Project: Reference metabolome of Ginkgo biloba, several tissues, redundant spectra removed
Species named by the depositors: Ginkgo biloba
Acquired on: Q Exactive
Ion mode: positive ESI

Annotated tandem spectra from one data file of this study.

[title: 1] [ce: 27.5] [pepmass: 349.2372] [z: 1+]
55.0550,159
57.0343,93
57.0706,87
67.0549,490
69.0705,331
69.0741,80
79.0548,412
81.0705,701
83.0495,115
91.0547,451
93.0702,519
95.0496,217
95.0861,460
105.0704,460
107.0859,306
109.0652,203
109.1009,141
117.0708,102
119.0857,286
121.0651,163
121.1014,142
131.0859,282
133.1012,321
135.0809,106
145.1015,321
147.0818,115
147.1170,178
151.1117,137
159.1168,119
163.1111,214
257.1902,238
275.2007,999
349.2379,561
Ion formula C21H33O4+; adduct and structure open. (p = 1.00).
Annotated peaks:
- 55.0550 C4H7+
- 57.0343 C3H5O+
- 57.0706 C4H9+
- 67.0549 C5H7+
- 69.0705 C5H9+
- 79.0548 C6H7+
- 81.0705 C6H9+
- 83.0495 C5H7O+
- 91.0547 C7H7+
- 93.0702 C7H9+
- 95.0496 C6H7O+
- 95.0861 C7H11+
- 105.0704 C8H9+
- 107.0859 C8H11+
- 109.0652 C7H9O+
- 109.1009 C8H13+
- 117.0708 C9H9+
- 119.0857 C9H11+
- 121.0651 C8H9O+
- 121.1014 C9H13+
- 131.0859 C10H11+
- 133.1012 C10H13+
- 135.0809 C9H11O+
- 145.1015 C11H13+
- 147.1170 C11H15+
- 151.1117 C10H15O+ (C11H18O3 lost)
- 159.1168 C12H15+ (C9H18O4 lost)
- 163.1111 C11H15O+ (C10H18O3 lost)
- 257.1902 C18H25O+ (C3H8O3 lost)
- 275.2007 C18H27O2+ (C3H6O2 lost)
- 349.2379 C21H33O4+ precursor

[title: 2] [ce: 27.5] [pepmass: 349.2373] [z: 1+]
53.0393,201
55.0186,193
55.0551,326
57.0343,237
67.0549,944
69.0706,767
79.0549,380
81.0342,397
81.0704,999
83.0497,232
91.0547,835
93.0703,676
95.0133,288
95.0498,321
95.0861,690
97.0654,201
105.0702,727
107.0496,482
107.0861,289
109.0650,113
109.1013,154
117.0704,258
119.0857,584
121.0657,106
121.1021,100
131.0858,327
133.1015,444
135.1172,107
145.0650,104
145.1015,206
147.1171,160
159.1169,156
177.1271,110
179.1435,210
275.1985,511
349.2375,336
Ion formula C21H33O4+; adduct and structure open. (p = 1.00).
Ranked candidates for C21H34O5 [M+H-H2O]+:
- CCC=CCC1C(=O)C=CC1CCCCCCCC(=O)OCC(O)CO 0.38
- something else 0.62
Annotated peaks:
- 53.0393 C4H5+
- 55.0186 C3H3O+
- 55.0551 C4H7+
- 57.0343 C3H5O+
- 67.0549 C5H7+
- 69.0706 C5H9+
- 79.0549 C6H7+
- 81.0342 C5H5O+
- 81.0704 C6H9+
- 83.0497 C5H7O+
- 91.0547 C7H7+
- 93.0703 C7H9+
- 95.0133 C5H3O2+
- 95.0498 C6H7O+
- 95.0861 C7H11+
- 97.0654 C6H9O+
- 105.0702 C8H9+
- 107.0496 C7H7O+
- 107.0861 C8H11+
- 109.0650 C7H9O+
- 109.1013 C8H13+
- 117.0704 C9H9+
- 119.0857 C9H11+
- 121.0657 C8H9O+
- 121.1021 C9H13+
- 131.0858 C10H11+
- 133.1015 C10H13+
- 135.1172 C10H15+
- 145.0650 C10H9O+
- 145.1015 C11H13+
- 147.1171 C11H15+
- 159.1169 C12H15+ (C9H18O4 lost)
- 177.1271 C12H17O+ (C9H16O3 lost)
- 179.1435 C12H19O+ (C9H14O3 lost)
- 349.2375 C21H33O4+ precursor

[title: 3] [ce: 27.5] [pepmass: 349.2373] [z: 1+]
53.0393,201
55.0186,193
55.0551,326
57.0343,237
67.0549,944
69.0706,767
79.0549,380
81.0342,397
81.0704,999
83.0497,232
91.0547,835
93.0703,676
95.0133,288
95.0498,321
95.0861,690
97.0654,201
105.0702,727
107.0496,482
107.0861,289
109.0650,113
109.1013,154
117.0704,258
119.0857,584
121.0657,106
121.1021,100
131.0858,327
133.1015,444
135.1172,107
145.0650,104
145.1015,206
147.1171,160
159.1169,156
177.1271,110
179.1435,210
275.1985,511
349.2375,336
Ion formula C21H33O4+; adduct and structure open. (p = 1.00).
Ranked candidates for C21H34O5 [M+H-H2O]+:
- CCC=CCC1C(=O)C=CC1CCCCCCCC(=O)OCC(O)CO 0.38
- something else 0.62
Annotated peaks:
- 53.0393 C4H5+
- 55.0186 C3H3O+
- 55.0551 C4H7+
- 57.0343 C3H5O+
- 67.0549 C5H7+
- 69.0706 C5H9+
- 79.0549 C6H7+
- 81.0342 C5H5O+
- 81.0704 C6H9+
- 83.0497 C5H7O+
- 91.0547 C7H7+
- 93.0703 C7H9+
- 95.0133 C5H3O2+
- 95.0498 C6H7O+
- 95.0861 C7H11+
- 97.0654 C6H9O+
- 105.0702 C8H9+
- 107.0496 C7H7O+
- 107.0861 C8H11+
- 109.0650 C7H9O+
- 109.1013 C8H13+
- 117.0704 C9H9+
- 119.0857 C9H11+
- 121.0657 C8H9O+
- 121.1021 C9H13+
- 131.0858 C10H11+
- 133.1015 C10H13+
- 135.1172 C10H15+
- 145.0650 C10H9O+
- 145.1015 C11H13+
- 147.1171 C11H15+
- 159.1169 C12H15+ (C9H18O4 lost)
- 177.1271 C12H17O+ (C9H16O3 lost)
- 179.1435 C12H19O+ (C9H14O3 lost)
- 349.2375 C21H33O4+ precursor

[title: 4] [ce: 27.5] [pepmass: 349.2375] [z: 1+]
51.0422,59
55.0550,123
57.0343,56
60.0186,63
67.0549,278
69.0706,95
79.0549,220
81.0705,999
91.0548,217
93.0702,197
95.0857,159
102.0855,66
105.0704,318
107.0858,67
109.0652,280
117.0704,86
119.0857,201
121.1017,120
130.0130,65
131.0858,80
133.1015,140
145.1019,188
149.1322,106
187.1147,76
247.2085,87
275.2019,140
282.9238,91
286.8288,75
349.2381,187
Ion formula C21H33O4+; adduct and structure open. (p = 1.00).
Annotated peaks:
- 55.0550 C4H7+
- 57.0343 C3H5O+
- 67.0549 C5H7+
- 69.0706 C5H9+
- 79.0549 C6H7+
- 81.0705 C6H9+
- 91.0548 C7H7+
- 93.0702 C7H9+
- 95.0857 C7H11+
- 105.0704 C8H9+
- 107.0858 C8H11+
- 109.0652 C7H9O+
- 117.0704 C9H9+
- 119.0857 C9H11+
- 121.1017 C9H13+
- 131.0858 C10H11+
- 133.1015 C10H13+
- 145.1019 C11H13+
- 149.1322 C11H17+
- 349.2381 C21H33O4+ precursor

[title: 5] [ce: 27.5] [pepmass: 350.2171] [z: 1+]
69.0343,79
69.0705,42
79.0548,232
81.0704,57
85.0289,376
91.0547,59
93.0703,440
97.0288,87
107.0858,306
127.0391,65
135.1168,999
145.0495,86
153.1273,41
Ion C16H32NO7+, likely [M+NH4]+ of C16H28O7; structure open. Class: Prenol lipids. (p = 0.96).
Ranked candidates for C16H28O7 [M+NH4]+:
- CC(C)C1(OC2OC(CO)C(O)C(O)C2O)CC=C(CO)CC1 0.05
- CC(C)=CCC(O)C(C)=CCOC1OC(CO)C(O)C(O)C1O 0.05
- something else 0.90
Annotated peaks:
- 69.0343 C4H5O+
- 69.0705 C5H9+
- 79.0548 C6H7+
- 81.0704 C6H9+
- 85.0289 C4H5O2+
- 91.0547 C7H7+
- 93.0703 C7H9+
- 97.0288 C5H5O2+
- 107.0858 C8H11+
- 127.0391 C6H7O3+
- 135.1168 C10H15+
- 145.0495 C6H9O4+
- 153.1273 C10H17O+ (C6H15NO6 lost)

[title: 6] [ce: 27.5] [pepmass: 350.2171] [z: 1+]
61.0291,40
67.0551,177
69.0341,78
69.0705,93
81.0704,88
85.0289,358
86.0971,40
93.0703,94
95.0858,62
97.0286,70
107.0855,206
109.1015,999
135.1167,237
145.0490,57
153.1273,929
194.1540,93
Ion C16H32NO7+, likely [M+NH4]+ of C16H28O7; structure open. Class: Prenol lipids. (p = 0.93).
Annotated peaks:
- 61.0291 C2H5O2+
- 67.0551 C5H7+
- 69.0341 C4H5O+
- 69.0705 C5H9+
- 81.0704 C6H9+
- 85.0289 C4H5O2+
- 93.0703 C7H9+
- 95.0858 C7H11+
- 97.0286 C5H5O2+
- 107.0855 C8H11+
- 109.1015 C8H13+
- 135.1167 C10H15+
- 145.0490 C6H9O4+
- 153.1273 C10H17O+ (C6H15NO6 lost)

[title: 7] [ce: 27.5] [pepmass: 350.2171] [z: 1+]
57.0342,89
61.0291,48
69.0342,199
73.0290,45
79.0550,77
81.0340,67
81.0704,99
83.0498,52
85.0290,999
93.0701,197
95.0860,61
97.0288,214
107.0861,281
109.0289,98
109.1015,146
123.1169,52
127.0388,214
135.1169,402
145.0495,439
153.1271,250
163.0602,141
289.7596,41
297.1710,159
Ion C16H32NO7+, likely [M+NH4]+ of C16H28O7; structure open. Class: Prenol lipids. (p = 0.95).
Annotated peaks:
- 57.0342 C3H5O+
- 61.0291 C2H5O2+
- 69.0342 C4H5O+
- 73.0290 C3H5O2+
- 79.0550 C6H7+
- 81.0340 C5H5O+
- 81.0704 C6H9+
- 83.0498 C5H7O+
- 85.0290 C4H5O2+
- 93.0701 C7H9+
- 95.0860 C7H11+
- 97.0288 C5H5O2+
- 107.0861 C8H11+
- 109.0289 C6H5O2+
- 109.1015 C8H13+
- 123.1169 C9H15+
- 127.0388 C6H7O3+
- 135.1169 C10H15+
- 145.0495 C6H9O4+
- 153.1271 C10H17O+ (C6H15NO6 lost)
- 163.0602 C6H11O5+ (C10H21NO2 lost)
- 297.1710 C16H25O5+ (2 H2O + NH3 lost)

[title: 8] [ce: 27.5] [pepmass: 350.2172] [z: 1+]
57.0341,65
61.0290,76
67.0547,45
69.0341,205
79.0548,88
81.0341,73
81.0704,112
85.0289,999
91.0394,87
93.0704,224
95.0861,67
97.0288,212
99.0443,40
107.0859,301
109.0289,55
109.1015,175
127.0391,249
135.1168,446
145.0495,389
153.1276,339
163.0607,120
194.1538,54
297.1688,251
Ion C16H32NO7+, likely [M+NH4]+ of C16H28O7; structure open. Class: Prenol lipids. (p = 0.96).
Annotated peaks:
- 57.0341 C3H5O+
- 61.0290 C2H5O2+
- 67.0547 C5H7+
- 69.0341 C4H5O+
- 79.0548 C6H7+
- 81.0341 C5H5O+
- 81.0704 C6H9+
- 85.0289 C4H5O2+
- 91.0394 C3H7O3+
- 93.0704 C7H9+
- 95.0861 C7H11+
- 97.0288 C5H5O2+
- 99.0443 C5H7O2+
- 107.0859 C8H11+
- 109.0289 C6H5O2+
- 109.1015 C8H13+
- 127.0391 C6H7O3+
- 135.1168 C10H15+
- 145.0495 C6H9O4+
- 153.1276 C10H17O+ (C6H15NO6 lost)
- 163.0607 C6H11O5+ (C10H21NO2 lost)

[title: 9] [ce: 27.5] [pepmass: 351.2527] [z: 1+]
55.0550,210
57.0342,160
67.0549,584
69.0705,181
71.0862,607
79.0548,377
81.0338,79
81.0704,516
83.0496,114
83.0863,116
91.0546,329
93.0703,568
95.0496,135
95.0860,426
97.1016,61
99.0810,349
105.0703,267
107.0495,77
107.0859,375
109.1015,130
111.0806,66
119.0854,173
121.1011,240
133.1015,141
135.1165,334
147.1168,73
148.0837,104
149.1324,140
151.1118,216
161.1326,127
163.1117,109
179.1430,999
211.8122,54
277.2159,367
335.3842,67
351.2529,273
Ion formula C21H35O4+; adduct and structure open. (p = 1.00).
Annotated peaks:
- 55.0550 C4H7+
- 57.0342 C3H5O+
- 67.0549 C5H7+
- 69.0705 C5H9+
- 71.0862 C5H11+
- 79.0548 C6H7+
- 81.0338 C5H5O+
- 81.0704 C6H9+
- 83.0496 C5H7O+
- 83.0863 C6H11+
- 91.0546 C7H7+
- 93.0703 C7H9+
- 95.0496 C6H7O+
- 95.0860 C7H11+
- 97.1016 C7H13+
- 99.0810 C6H11O+
- 105.0703 C8H9+
- 107.0495 C7H7O+
- 107.0859 C8H11+
- 109.1015 C8H13+
- 111.0806 C7H11O+
- 119.0854 C9H11+
- 121.1011 C9H13+
- 133.1015 C10H13+
- 135.1165 C10H15+
- 147.1168 C11H15+
- 149.1324 C11H17+
- 151.1118 C10H15O+
- 161.1326 C12H17+ (C9H18O4 lost)
- 163.1117 C11H15O+ (C10H20O3 lost)
- 179.1430 C12H19O+ (C9H16O3 lost)
- 277.2159 C18H29O2+ (C3H6O2 lost)
- 351.2529 C21H35O4+ precursor

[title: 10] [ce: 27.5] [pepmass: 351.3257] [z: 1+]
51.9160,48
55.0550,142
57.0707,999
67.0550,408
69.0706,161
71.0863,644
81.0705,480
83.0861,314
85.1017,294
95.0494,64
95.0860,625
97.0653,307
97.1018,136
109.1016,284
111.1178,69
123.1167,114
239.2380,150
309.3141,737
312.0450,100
Ion formula C23H43O2+; adduct and structure open. (p = 0.92).
Annotated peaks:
- 55.0550 C4H7+
- 57.0707 C4H9+
- 67.0550 C5H7+
- 69.0706 C5H9+
- 71.0863 C5H11+
- 81.0705 C6H9+
- 83.0861 C6H11+
- 85.1017 C6H13+
- 95.0494 C6H7O+
- 95.0860 C7H11+
- 97.0653 C6H9O+
- 97.1018 C7H13+
- 109.1016 C8H13+
- 111.1178 C8H15+
- 123.1167 C9H15+
- 239.2380 C16H31O+ (C7H12O lost)

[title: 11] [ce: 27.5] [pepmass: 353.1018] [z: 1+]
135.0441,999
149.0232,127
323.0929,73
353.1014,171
Ion formula C20H17O6+; adduct and structure open. (p = 0.99).
Ranked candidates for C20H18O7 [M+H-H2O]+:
- Sesaminone, O=C(c1ccc2c(c1)OCO2)C1COC(c2ccc3c(c2)OCO3)C1CO 0.13
- paulownin, OC12COC(c3ccc4c(c3)OCO4)C1COC2c1ccc2c(c1)OCO2 0.09
- 4-Hydroxysesamin, OC1OC(c2ccc3c(c2)OCO3)C2COC(c3ccc4c(c3)OCO4)C12 0.08
- OC1(c2ccc3c(c2)OCO3)OCC2C(c3ccc4c(c3)OCO4)OCC21 (in silico) 0.04
- something else 0.66
Annotated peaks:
- 135.0441 C8H7O2+
- 149.0232 C8H5O3+
- 353.1014 C20H17O6+ precursor

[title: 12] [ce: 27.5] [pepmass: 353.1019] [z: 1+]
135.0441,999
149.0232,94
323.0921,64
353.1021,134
Ion formula C20H17O6+; adduct and structure open. (p = 0.99).
Ranked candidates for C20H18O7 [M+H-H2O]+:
- Sesaminone, O=C(c1ccc2c(c1)OCO2)C1COC(c2ccc3c(c2)OCO3)C1CO 0.13
- paulownin, OC12COC(c3ccc4c(c3)OCO4)C1COC2c1ccc2c(c1)OCO2 0.09
- 4-Hydroxysesamin, OC1OC(c2ccc3c(c2)OCO3)C2COC(c3ccc4c(c3)OCO4)C12 0.08
- OC1(c2ccc3c(c2)OCO3)OCC2C(c3ccc4c(c3)OCO4)OCC21 (in silico) 0.04
- something else 0.66
Annotated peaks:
- 135.0441 C8H7O2+
- 149.0232 C8H5O3+
- 323.0921 C19H15O5+ (CH2O lost)
- 353.1021 C20H17O6+ precursor

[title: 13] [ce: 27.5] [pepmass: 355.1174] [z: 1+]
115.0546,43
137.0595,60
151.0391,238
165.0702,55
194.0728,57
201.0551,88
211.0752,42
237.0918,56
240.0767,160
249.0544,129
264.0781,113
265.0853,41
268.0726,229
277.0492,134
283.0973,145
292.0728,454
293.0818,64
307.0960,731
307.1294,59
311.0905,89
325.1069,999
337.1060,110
Ion formula C20H19O6+; adduct and structure open. (p = 0.97).
Ranked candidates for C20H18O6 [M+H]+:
- COc1cc(-c2oc3c(OC)cc(C=CCO)cc3c2C=O)ccc1O 0.26
- COc1cc(-c2oc3cc(OC)c(C=CCO)cc3c2C=O)ccc1O 0.10
- something else 0.64
Annotated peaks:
- 115.0546 C9H7+
- 137.0595 C8H9O2+
- 151.0391 C8H7O3+
- 165.0702 C13H9+ (C7H10O6 lost)
- 201.0551 C12H9O3+ (C8H10O3 lost)
- 211.0752 C14H11O2+ (C6H8O4 lost)
- 237.0918 C16H13O2+ (C4H6O4 lost)
- 249.0544 C16H9O3+ (C4H10O3 lost)
- 264.0781 C17H12O3+•
- 265.0853 C17H13O3+ (C3H6O3 lost)
- 268.0726 C16H12O4+•
- 277.0492 C17H9O4+ (C3H10O2 lost)
- 283.0973 C17H15O4+ (C3H4O2 lost)
- 292.0728 C18H12O4+•
- 293.0818 C18H13O4+ (C2H6O2 lost)
- 307.0960 C19H15O4+ (CH4O2 lost)
- 325.1069 C19H17O5+ (CH2O lost)

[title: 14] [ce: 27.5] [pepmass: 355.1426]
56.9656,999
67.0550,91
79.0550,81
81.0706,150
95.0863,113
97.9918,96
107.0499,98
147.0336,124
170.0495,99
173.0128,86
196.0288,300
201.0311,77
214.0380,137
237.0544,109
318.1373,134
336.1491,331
Unknown.

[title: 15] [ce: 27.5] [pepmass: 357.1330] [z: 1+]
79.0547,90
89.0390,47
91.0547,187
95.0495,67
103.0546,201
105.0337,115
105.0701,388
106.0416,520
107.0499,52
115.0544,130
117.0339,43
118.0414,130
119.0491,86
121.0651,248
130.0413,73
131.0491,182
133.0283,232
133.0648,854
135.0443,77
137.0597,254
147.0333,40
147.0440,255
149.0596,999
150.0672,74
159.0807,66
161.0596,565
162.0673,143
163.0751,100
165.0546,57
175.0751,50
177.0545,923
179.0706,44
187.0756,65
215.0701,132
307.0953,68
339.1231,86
Ion formula C20H21O6+; adduct and structure open. (p = 1.00).
Annotated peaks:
- 79.0547 C6H7+
- 89.0390 C7H5+
- 91.0547 C7H7+
- 95.0495 C6H7O+
- 103.0546 C8H7+
- 105.0337 C7H5O+
- 105.0701 C8H9+
- 106.0416 C7H6O+•
- 107.0499 C7H7O+
- 115.0544 C9H7+
- 117.0339 C8H5O+
- 118.0414 C8H6O+•
- 119.0491 C8H7O+
- 121.0651 C8H9O+
- 131.0491 C9H7O+
- 133.0283 C8H5O2+
- 133.0648 C9H9O+
- 135.0443 C8H7O2+
- 137.0597 C8H9O2+
- 147.0440 C9H7O2+
- 149.0596 C9H9O2+
- 159.0807 C11H11O+ (C9H10O5 lost)
- 161.0596 C10H9O2+ (C10H12O4 lost)
- 162.0673 C10H10O2+•
- 163.0751 C10H11O2+ (C10H10O4 lost)
- 165.0546 C9H9O3+ (C11H12O3 lost)
- 175.0751 C11H11O2+ (C9H10O4 lost)
- 177.0545 C10H9O3+ (C10H12O3 lost)
- 179.0706 C10H11O3+ (C10H10O3 lost)
- 187.0756 C12H11O2+ (C8H10O4 lost)
- 215.0701 C13H11O3+ (C7H10O3 lost)
- 339.1231 C20H19O5+ (H2O lost)

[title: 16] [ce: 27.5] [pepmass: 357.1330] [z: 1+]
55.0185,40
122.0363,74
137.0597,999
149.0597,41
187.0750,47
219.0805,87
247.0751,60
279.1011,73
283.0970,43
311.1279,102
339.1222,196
Ion formula C20H21O6+; adduct and structure open. (p = 1.00).
Annotated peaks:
- 55.0185 C3H3O+
- 137.0597 C8H9O2+
- 149.0597 C9H9O2+
- 187.0750 C12H11O2+ (C8H10O4 lost)
- 219.0805 C16H11O+ (C4H10O5 lost)
- 247.0751 C17H11O2+ (C3H10O4 lost)
- 279.1011 C18H15O3+ (C2H6O3 lost)
- 283.0970 C17H15O4+ (C3H6O2 lost)
- 311.1279 C19H19O4+ (CH2O2 lost)
- 339.1222 C20H19O5+ (H2O lost)

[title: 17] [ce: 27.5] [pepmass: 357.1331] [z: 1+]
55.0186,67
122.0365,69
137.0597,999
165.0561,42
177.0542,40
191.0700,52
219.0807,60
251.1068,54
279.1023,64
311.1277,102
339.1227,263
Ion formula C20H21O6+; adduct and structure open. (p = 1.00).
Annotated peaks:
- 55.0186 C3H3O+
- 137.0597 C8H9O2+
- 177.0542 C10H9O3+ (C10H12O3 lost)
- 191.0700 C11H11O3+ (C9H10O3 lost)
- 219.0807 C16H11O+ (C4H10O5 lost)
- 251.1068 C17H15O2+ (C3H6O4 lost)
- 279.1023 C18H15O3+ (C2H6O3 lost)
- 311.1277 C19H19O4+ (CH2O2 lost)
- 339.1227 C20H19O5+ (H2O lost)

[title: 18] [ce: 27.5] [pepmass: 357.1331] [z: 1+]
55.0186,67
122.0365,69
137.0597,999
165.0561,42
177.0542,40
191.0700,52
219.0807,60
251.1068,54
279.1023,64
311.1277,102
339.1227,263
Ion formula C20H21O6+; adduct and structure open. (p = 1.00).
Annotated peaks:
- 55.0186 C3H3O+
- 137.0597 C8H9O2+
- 177.0542 C10H9O3+ (C10H12O3 lost)
- 191.0700 C11H11O3+ (C9H10O3 lost)
- 219.0807 C16H11O+ (C4H10O5 lost)
- 251.1068 C17H15O2+ (C3H6O4 lost)
- 279.1023 C18H15O3+ (C2H6O3 lost)
- 311.1277 C19H19O4+ (CH2O2 lost)
- 339.1227 C20H19O5+ (H2O lost)
